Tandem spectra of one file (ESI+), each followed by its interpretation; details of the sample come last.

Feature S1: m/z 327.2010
84.0825 = 62 / 89.0602 = 1000 <C4H9O2+ (piece *CCOCCO)> / 133.0860 = 535 <C6H13O3+ (piece *CCOCCOCCO)> / 142.8982 = 54 /
177.1118 = 105 <C8H17O4+ (piece *CCOCCOCCOCCO)> / 231.1023 = 67 / 259.2334 = 58
-> [M+H]+ of C14H30O8: heptaethylene glycol, OCCOCCOCCOCCOCCOCCOCCO. Eluted at 3.3 min.
Chance of each structure for C14H30O8 [M+H]+: heptaethylene glycol, OCCOCCOCCOCCOCCOCCOCCO 96%; other 4%

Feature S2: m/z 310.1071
210.0550 = 33 <C13H8NO2+> / 210.0909 = 18 / 238.0862 = 458 <C15H12NO2+ loss of C3H4O2> / 282.0759 = 255 <C16H12NO4+ loss of C2H4> /
310.1073 = 1000 <C18H16NO4+ (precursor)>
-> Best ion formula, uncertain: C18H16NO4+. Eluted at 3.8 min.

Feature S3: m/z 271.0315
92.0499 = 201 <C6H6N+ (piece *c1ccc(N)cc1)> / 108.0447 = 370 <C6H6NO+> / 110.0603 = 38 <C6H8NO+> / 116.0279 = 39 <C3H6N3S+> /
156.0112 = 1000 <C6H6NO2S+ (piece *S(=O)(=O)c1ccc(N)cc1)> / 271.0315 = 131 <C9H11N4O2S2+ (precursor)>
-> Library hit: sulfamethizole; C9H10N4O2S2; [M+H]+; Cc1nnc(NS(=O)(=O)c2ccc(N)cc2)s1. Regioisomers cannot be ruled out by MS2. Eluted at 4.2 min.

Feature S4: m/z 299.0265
93.0341 = 134 <C6H5O+> / 108.0447 = 77 <C6H6NO+> / 116.0280 = 191 <C3H6N3S+> / 120.0446 = 241 <C7H6NO+> /
136.0393 = 245 <C7H6NO2+> / 138.0548 = 130 <C7H8NO2+> / 148.0505 = 216 <C7H6N3O+> / 184.0063 = 1000 <C7H6NO3S+> /
299.0264 = 482 <C10H11N4O3S2+ (precursor)>
-> C10H11N4O3S2+; most likely C10H10N4O3S2 as [M+H]+. No structure assigned. Eluted at 4.5 min.
Chance of each structure for C10H10N4O3S2 [M+H]+: Cc1nnc(NS(=O)(=O)c2ccc(NC=O)cc2)s1 (in silico) 22%; other 78%

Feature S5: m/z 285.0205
92.0499 = 206 <C6H6N+ (piece *c1ccc(N)cc1)> / 108.0447 = 382 <C6H6NO+> / 110.0603 = 39 <C6H8NO+> / 130.0168 = 40 <C4H5ClN3+ (piece *Nc1ccc(Cl)nn1)> /
156.0113 = 1000 <C6H6NO2S+ (piece *S(=O)(=O)c1ccc(N)cc1)> / 285.0206 = 158 <C10H10ClN4O2S+ (precursor)>
-> Putatively Sulfachloropyridazine (C10H9ClN4O2S, [M+H]+): Nc1ccc(S(=O)(=O)Nc2ccc(Cl)nn2)cc1. Eluted at 4.8 min.

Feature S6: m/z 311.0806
92.0499 = 96 <C6H6N+ (piece *c1ccc(N)cc1)> / 108.0447 = 311 <C6H6NO+> / 110.0604 = 34 <C6H8NO+> / 127.0501 = 22 <C5H7N2O2+> /
154.0608 = 29 <C6H8N3O2+ (piece *Nc1cc(OC)nc(OC)n1)> / 155.0689 = 39 / 156.0113 = 513 <C6H6NO2S+ (piece *S(=O)(=O)c1ccc(N)cc1)> / 156.0767 = 666 <C6H10N3O2+ (piece *Nc1cc(OC)nc(OC)n1)> /
173.0584 = 35 / 218.0231 = 112 <C6H8N3O4S+ (piece *S(=O)(=O)Nc1cc(OC)nc(OC)n1)> / 230.0796 = 34 / 236.0329 = 14 /
245.1032 = 190 <C12H13N4O2+ loss of H2O2S> / 311.0806 = 1000 <C12H15N4O4S+ (precursor)>
-> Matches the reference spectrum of Sulfadimethoxine. Formula C12H14N4O4S, ion [M+H]+, structure COc1cc(NS(=O)(=O)c2ccc(N)cc2)nc(OC)n1. Eluted at 6.3 min.

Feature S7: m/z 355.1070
161.0711 = 40 <C9H9N2O+> / 168.0771 = 47 <C7H10N3O2+> / 174.1027 = 34 / 186.0660 = 59 <C10H8N3O+> /
187.0737 = 32 / 200.0815 = 108 <C11H10N3O+> / 229.0718 = 46 <C11H9N4O2+> / 242.0934 = 52 <C13H12N3O2+> /
243.0874 = 206 <C12H11N4O2+> / 244.0956 = 224 <C12H12N4O2+•> / 257.1034 = 198 <C13H13N4O2+ loss of CH6O3S> / 259.1188 = 921 <C13H15N4O2+ loss of CH4O3S> /
305.0702 = 1000 <C13H13N4O3S+ loss of CH6O2> / 323.0801 = 66
-> C14H19N4O5S+; most likely C14H18N4O5S as [M+H]+. No structure assigned. Eluted at 7.1 min.

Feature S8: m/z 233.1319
91.0547 = 442 <C7H7+> / 105.0703 = 225 <C8H9+> / 117.0702 = 186 <C9H9+> / 129.0701 = 25 <C10H9+> /
155.0855 = 92 <C12H11+ loss of C6H6> / 178.0777 = 43 / 179.0860 = 15 / 191.0856 = 166 <C15H11+ loss of C3H6> /
192.0933 = 18 / 203.0852 = 40 <C16H11+ loss of C2H6> / 204.0934 = 56 <C16H12+•> / 205.1012 = 129 <C16H13+ loss of C2H4> /
218.1090 = 168 <C17H14+•> / 233.1325 = 1000 <C18H17+ (precursor)>
-> Composition C18H17+; not identified further. Eluted at 7.4 min.

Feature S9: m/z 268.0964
184.1120 = 76 <C13H14N+ loss of C3O3> / 212.1069 = 188 <C14H14NO+ loss of C2O2> / 240.1017 = 15 <C15H14NO2+ loss of CO> / 268.0966 = 1000 <C16H14NO3+ (precursor)>
-> Composition C16H14NO3+; not identified further. Eluted at 8.8 min.
Chance of each structure: Coumarin 343, O=C(O)c1cc2cc3c4c(c2oc1=O)CCCN4CCC3 as [M+H-H2O]+ 30%; Cc1cc(=O)oc2c1c(=O)n1c3c(cccc23)CCC1 as [M+H]+ 4%; other 66%

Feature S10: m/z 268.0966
184.1120 = 98 <C13H14N+ loss of C3O3> / 212.1068 = 247 <C14H14NO+ loss of C2O2> / 240.1015 = 20 / 268.0965 = 1000 <C16H14NO3+ (precursor)>
-> Composition C16H14NO3+; not identified further. Eluted at 9.5 min.
Chance of each structure: Coumarin 343, O=C(O)c1cc2cc3c4c(c2oc1=O)CCCN4CCC3 as [M+H-H2O]+ 30%; Cc1cc(=O)oc2c1c(=O)n1c3c(cccc23)CCC1 as [M+H]+ 4%; other 66%

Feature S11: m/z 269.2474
83.0860 = 251 <C6H11+> / 95.0861 = 376 <C7H11+> / 97.1018 = 190 <C7H13+> / 107.0859 = 187 <C8H11+> /
109.1015 = 1000 <C8H13+> / 111.1171 = 203 <C8H15+> / 121.1015 = 258 <C9H13+> / 123.1170 = 713 <C9H15+> /
127.1119 = 269 <C8H15O+> / 135.1171 = 176 <C10H15+> / 137.1325 = 413 <C10H17+> / 149.1324 = 241 /
163.1486 = 212 / 191.1798 = 233 <C14H23+ loss of C3H10O2>
-> C17H33O2+; most likely C17H32O2 as [M+H]+. No structure assigned. Eluted at 10.5 min.

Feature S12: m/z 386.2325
107.0495 = 1000 <C7H7O+> / 135.0441 = 62 <C8H7O2+> / 163.1118 = 205 <C11H15O+> / 191.1067 = 250 <C12H15O2+> /
201.0914 = 39 / 229.0858 = 260 <C14H13O3+> / 257.0822 = 42 <C15H13O4+> / 285.1492 = 135 <C18H21O3+> /
313.1422 = 47 / 386.2339 = 34 <C23H32NO4+ (precursor)>
-> Composition C23H32NO4+; not identified further. Class: Benzene and substituted derivatives. Eluted at 10.7 min.

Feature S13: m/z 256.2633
78.0694 = 184 / 78.8717 = 196 / 85.1018 = 1000 <C6H13+> / 89.0603 = 321 /
179.1056 = 198 / 256.2632 = 685 <C16H34NO+ (precursor)>
-> Composition C16H34NO+; not identified further. Eluted at 10.8 min.

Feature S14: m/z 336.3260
81.0705 = 807 <C6H9+> / 83.0861 = 581 <C6H11+> / 89.0603 = 406 / 95.0860 = 1000 <C7H11+> /
97.1016 = 493 <C7H13+> / 109.1016 = 655 <C8H13+> / 121.1012 = 288 <C9H13+> / 123.1171 = 257 <C9H15+> /
133.1013 = 325 <C10H13+> / 135.1167 = 250 <C10H15+> / 151.0967 = 290 / 301.2886 = 466 /
319.3006 = 658 <C22H39O+ loss of NH3> / 336.3261 = 330 <C22H42NO+ (precursor)>
-> C22H42NO+; most likely C22H41NO as [M+H]+. No structure assigned. Eluted at 10.9 min.

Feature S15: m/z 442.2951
76.0500 = 26 / 107.0495 = 1000 <C7H7O+> / 135.0442 = 44 <C8H7O2+> / 144.9796 = 25 /
163.1117 = 417 <C11H15O+> / 191.1068 = 264 <C12H15O2+> / 201.0907 = 40 <C13H13O2+> / 219.1754 = 26 /
229.0858 = 275 <C14H13O3+> / 247.1691 = 105 <C16H23O2+> / 285.1481 = 355 / 313.1455 = 49 /
322.7937 = 27 / 369.2044 = 48
-> C27H40NO4+; most likely C27H36O4 as [M+NH4]+. No structure assigned. Class: Benzene and substituted derivatives. Eluted at 11.1 min.

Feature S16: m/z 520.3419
107.0495 = 37 / 119.0493 = 103 <C8H7O+> / 163.1117 = 593 <C11H15O+> / 175.1118 = 334 <C12H15O+> /
191.1074 = 33 / 213.0909 = 207 <C14H13O2+> / 241.0855 = 81 / 269.1534 = 194 <C18H21O2+> /
297.1485 = 930 <C19H21O3+> / 299.0619 = 43 / 300.0628 = 52 / 325.2155 = 68 /
353.2110 = 1000 <C23H29O3+> / 391.1909 = 33
-> C33H46NO4+; most likely C33H42O4 as [M+NH4]+. No structure assigned. Eluted at 11.1 min.

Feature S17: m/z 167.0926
83.0611 = 32 / 84.0814 = 23 / 85.0766 = 29 / 97.0767 = 22 /
109.0764 = 97 <C6H9N2+ loss of CH2N2O> / 110.0844 = 28 / 111.0920 = 35 / 112.0874 = 29 /
124.0871 = 59 <C6H10N3+ loss of HNCO> / 125.0824 = 1000 <C5H9N4+ loss of C2H2O> / 126.1026 = 47 / 138.1029 = 27 /
150.1027 = 134 / 167.0927 = 122 <C7H11N4O+ (precursor)>
-> C7H11N4O+; most likely C7H10N4O as [M+H]+. No structure assigned. Eluted at 11.2 min.
Chance of each structure for C7H10N4O [M+H]+: CC(=O)Nc1nc(C)nc(C)n1 (in silico) 6%; CC(=O)Nc1nnc(C)c(C)n1 (in silico) 5%; N-[6-(methylamino)pyrimidin-4-yl]acetamide, CNc1cc(NC(C)=O)ncn1 4%; other 85%

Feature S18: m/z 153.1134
83.0611 = 24 / 84.0563 = 20 / 85.0766 = 172 <C4H9N2+ loss of C3H4N2> / 95.0609 = 209 <C5H7N2+ loss of C2H6N2> /
97.0766 = 21 / 109.0764 = 54 <C6H9N2+ loss of CH4N2> / 110.0717 = 363 <C5H8N3+ loss of C2H5N> / 111.0798 = 227 /
111.0920 = 299 <C6H11N2+ loss of CH2N2> / 112.0873 = 1000 <C5H10N3+ loss of C2H3N> / 126.1027 = 34 / 136.0870 = 325 <C7H10N3+ loss of NH3> /
153.1134 = 647 <C7H13N4+ (precursor)>
-> Composition C7H13N4+; not identified further. Eluted at 11.2 min.

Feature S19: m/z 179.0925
95.0608 = 310 <C5H7N2+ loss of C3H4N2O> / 96.0560 = 60 <C4H6N3+ loss of C4H5NO> / 97.0765 = 71 <C5H9N2+ loss of C3H2N2O> / 110.0716 = 80 <C5H8N3+ loss of C3H3NO> /
111.0919 = 37 / 120.0559 = 62 <C6H6N3+ loss of C2H5NO> / 122.0715 = 36 / 124.0872 = 44 <C6H10N3+ loss of C2HNO> /
136.0869 = 94 <C7H10N3+ loss of HNCO> / 137.0822 = 1000 <C6H9N4+ loss of C2H2O> / 138.1023 = 122 / 161.0827 = 46 <C8H9N4+ loss of H2O> /
162.1027 = 72 / 179.0929 = 200 <C8H11N4O+ (precursor)>
-> Composition C8H11N4O+; not identified further. Eluted at 11.2 min.

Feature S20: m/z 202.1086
79.0296 = 90 <C4H3N2+> / 93.0452 = 113 <C5H5N2+> / 120.0559 = 193 <C6H6N3+ loss of C4H6N2> / 121.0637 = 61 /
128.1436 = 45 / 129.1471 = 87 / 134.0712 = 73 <C7H8N3+ loss of C3H4N2> / 136.0869 = 35 /
138.0658 = 23 / 161.0821 = 1000 <C8H9N4+ loss of C2H3N> / 162.0901 = 45 / 175.0979 = 58 <C9H11N4+ loss of HCN> /
179.0927 = 177 / 202.1087 = 436 <C10H12N5+ (precursor)>
-> Composition C10H12N5+; not identified further. Eluted at 11.3 min.

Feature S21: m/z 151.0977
81.0452 = 41 <C4H5N2+ loss of C3H6N2> / 82.0656 = 39 <C5H8N+ loss of C2H3N3> / 83.0609 = 108 <C4H7N2+ loss of C3H4N2> / 84.0561 = 33 /
93.0452 = 54 <C5H5N2+ loss of C2H6N2> / 97.0764 = 28 / 109.0649 = 39 / 109.0764 = 134 <C6H9N2+ loss of CH2N2> /
110.0716 = 600 <C5H8N3+ loss of C2H3N> / 111.0794 = 853 / 122.0714 = 28 / 124.0872 = 221 <C6H10N3+ loss of HCN> /
134.0714 = 197 <C7H8N3+ loss of NH3> / 151.0977 = 1000 <C7H11N4+ (precursor)>
-> Composition C7H11N4+; not identified further. Eluted at 11.3 min.

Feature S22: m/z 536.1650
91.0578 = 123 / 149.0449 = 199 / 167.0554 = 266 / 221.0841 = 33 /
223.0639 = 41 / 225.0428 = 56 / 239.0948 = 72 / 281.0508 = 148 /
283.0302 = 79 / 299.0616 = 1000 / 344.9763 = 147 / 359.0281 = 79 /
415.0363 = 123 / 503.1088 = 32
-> Unassigned. Eluted at 11.6 min.

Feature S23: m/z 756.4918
81.0706 = 97 <C6H9+> / 83.0861 = 48 <C6H11+> / 85.1016 = 76 <C6H13+> / 95.0860 = 197 <C7H11+> /
97.1017 = 55 <C7H13+> / 109.0287 = 34 / 109.1016 = 106 <C8H13+> / 111.1175 = 35 /
123.1171 = 59 <C9H15+> / 211.2052 = 104 / 229.2170 = 38 / 285.2424 = 1000 <C17H33O3+> /
495.4415 = 331 <C31H59O4+> / 511.2573 = 82 <C23H43O10S+>
-> Fragments are those of a sulfoquinovosyldiacylglycerol. Mass fits SQDG 14:0_14:0, C37H70O12S, as [M+NH4]+. Eluted at 11.8 min.

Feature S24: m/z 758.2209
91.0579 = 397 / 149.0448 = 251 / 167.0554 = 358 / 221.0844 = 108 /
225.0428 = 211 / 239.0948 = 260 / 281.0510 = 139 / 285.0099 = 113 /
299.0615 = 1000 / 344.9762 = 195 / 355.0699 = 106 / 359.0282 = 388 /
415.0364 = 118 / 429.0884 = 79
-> No annotation. Eluted at 12.0 min.

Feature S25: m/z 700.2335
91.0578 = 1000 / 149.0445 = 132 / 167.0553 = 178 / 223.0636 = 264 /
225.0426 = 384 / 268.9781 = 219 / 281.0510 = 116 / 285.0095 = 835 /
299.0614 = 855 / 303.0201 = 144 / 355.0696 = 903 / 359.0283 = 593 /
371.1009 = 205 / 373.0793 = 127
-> No confident match or formula. Eluted at 12.2 min.

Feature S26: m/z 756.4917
81.0704 = 74 <C6H9+> / 85.1018 = 70 <C6H13+> / 95.0860 = 141 <C7H11+> / 97.1019 = 31 /
109.1015 = 84 <C8H13+> / 111.1174 = 32 / 123.1173 = 45 <C9H15+> / 137.1327 = 34 /
191.0009 = 35 / 211.2059 = 109 <C14H27O+> / 229.2164 = 45 <C14H29O2+> / 285.2424 = 1000 <C17H33O3+> /
495.4405 = 395 <C31H59O4+> / 511.2570 = 99 <C23H43O10S+>
-> Head-group and chain ions give sulfoquinovosyldiacylglycerol: SQDG 14:0_14:0, C37H70O12S, [M+NH4]+. Eluted at 12.4 min.

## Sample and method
Instrument: Q Exactive
Preparation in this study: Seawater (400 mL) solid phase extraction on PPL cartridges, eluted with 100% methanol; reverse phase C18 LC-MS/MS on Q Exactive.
Method: C18 reverse phase, Q Exactive
Run type: pooled QC
Dataset: DOM samples from Aruba 2019
Accession: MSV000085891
